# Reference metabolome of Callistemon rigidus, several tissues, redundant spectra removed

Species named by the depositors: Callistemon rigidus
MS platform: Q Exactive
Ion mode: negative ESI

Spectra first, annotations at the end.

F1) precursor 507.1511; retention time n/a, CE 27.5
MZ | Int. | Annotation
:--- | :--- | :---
69.051 | 3.4 | 
71.014 | 5.0 | C3H3O2-
107.014 | 12.5 | 
111.009 | 5.4 | C5H3O3-
123.009 | 8.6 | 
125.025 | 66.8 | C6H5O3-
136.988 | 3.3 | 
139.004 | 6.4 | 
140.012 | 7.0 | 
149.061 | 3.6 | C9H9O2-
151.004 | 7.0 | 
163.040 | 12.1 | C9H7O3-
164.049 | 3.6 | 
168.006 | 9.0 | C7H4O5-•
169.014 | 79.3 | C7H5O5-
178.064 | 12.0 | C10H10O3-•
183.030 | 4.2 | C8H7O5-
193.087 | 4.7 | C11H13O3-
297.062 | 3.5 | C13H13O8-
313.057 | 34.1 | C13H13O9-
327.072 | 7.0 | C14H15O9-
345.135 | 9.4 | C19H21O6-
507.151 | 100.0 | C24H27O12- precursor
F2) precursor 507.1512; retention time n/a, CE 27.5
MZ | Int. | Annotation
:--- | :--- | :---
59.014 | 11.4 | C2H3O2-
71.014 | 11.0 | C3H3O2-
85.030 | 4.6 | C4H5O2-
89.025 | 3.2 | C3H5O3-
101.025 | 4.8 | C4H5O3-
107.014 | 12.9 | 
111.009 | 5.6 | C5H3O3-
113.025 | 3.4 | C5H5O3-
123.009 | 11.4 | 
125.025 | 68.5 | C6H5O3-
135.045 | 4.3 | C8H7O2-
137.025 | 5.0 | C7H5O3-
139.004 | 5.7 | 
140.012 | 7.2 | 
151.004 | 6.5 | 
163.040 | 14.6 | C9H7O3-
164.048 | 6.7 | 
166.064 | 10.5 | C9H10O3-•
168.007 | 7.3 | 
169.014 | 74.7 | C7H5O5-
178.064 | 9.3 | C10H10O3-•
179.071 | 6.0 | C10H11O3-
181.087 | 13.2 | C10H13O3-
183.030 | 4.3 | C8H7O5-
193.087 | 3.0 | C11H13O3-
228.043 | 3.6 | 
243.066 | 9.9 | C14H11O4-
313.057 | 28.2 | C13H13O9-
327.077 | 5.7 | 
327.145 | 35.3 | C16H23O7-
345.063 | 3.3 | C17H13O8-
345.133 | 4.3 | 
345.169 | 4.1 | 
507.150 | 100.0 | C24H27O12- precursor
F3) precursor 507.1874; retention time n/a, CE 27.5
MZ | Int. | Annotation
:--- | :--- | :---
59.014 | 15.5 | C2H3O2-
71.014 | 8.9 | C3H3O2-
89.025 | 5.1 | C3H5O3-
101.025 | 6.2 | C4H5O3-
121.030 | 5.0 | C7H5O2-
125.025 | 7.0 | C6H5O3-
135.045 | 4.2 | C8H7O2-
139.040 | 4.0 | C7H7O3-
145.029 | 4.5 | C9H5O2-
161.025 | 6.2 | C9H5O3-
169.015 | 9.6 | C7H5O5-
267.066 | 7.7 | 
268.073 | 5.0 | 
281.081 | 5.8 | C17H13O4-
312.101 | 5.7 | 
327.124 | 8.5 | C19H19O5-
341.103 | 5.9 | C19H17O6-
462.153 | 6.1 | 
474.153 | 38.2 | C24H26O10-•
477.176 | 34.4 | C24H29O10- (loss of CH2O)
489.177 | 100.0 | C25H29O10- (loss of H2O)
490.177 | 9.6 | 

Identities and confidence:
F1 (507.1511): C24H27O12-; most likely C24H28O12 as [M-H]-. No structure assigned. Class: Organooxygen compounds. Estimated probability 0.97.
Structure candidates for C24H28O12 [M-H]-, most likely first: 13% COc1cc(CCC(C)=O)ccc1OC1OC(COC(=O)c2cc(O)c(O)c(O)c2)C(O)C(O)C1O (in silico); 87% something else
F2 (507.1512): C24H27O12-; most likely C24H28O12 as [M-H]-. No structure assigned.
Structure candidates for C24H28O12 [M-H]-, most likely first: 13% COc1cc(CCC(C)=O)ccc1OC1OC(COC(=O)c2cc(O)c(O)c(O)c2)C(O)C(O)C1O (in silico); 87% something else
F3 (507.1874): C25H31O11-; most likely C25H32O11 as [M-H]-. No structure assigned.
Structure candidates for C25H32O11 [M-H]-, most likely first: 18% COc1cc(C2Oc3c(O)cc(CCCOC4OC(CO)C(O)C(O)C4O)cc3C2CO)ccc1O (in silico); 3% Clemastanin A, COc1cc(C2Oc3c(OC4OC(CO)C(O)C(O)C4O)cc(CCCO)cc3C2CO)ccc1O; 79% something else
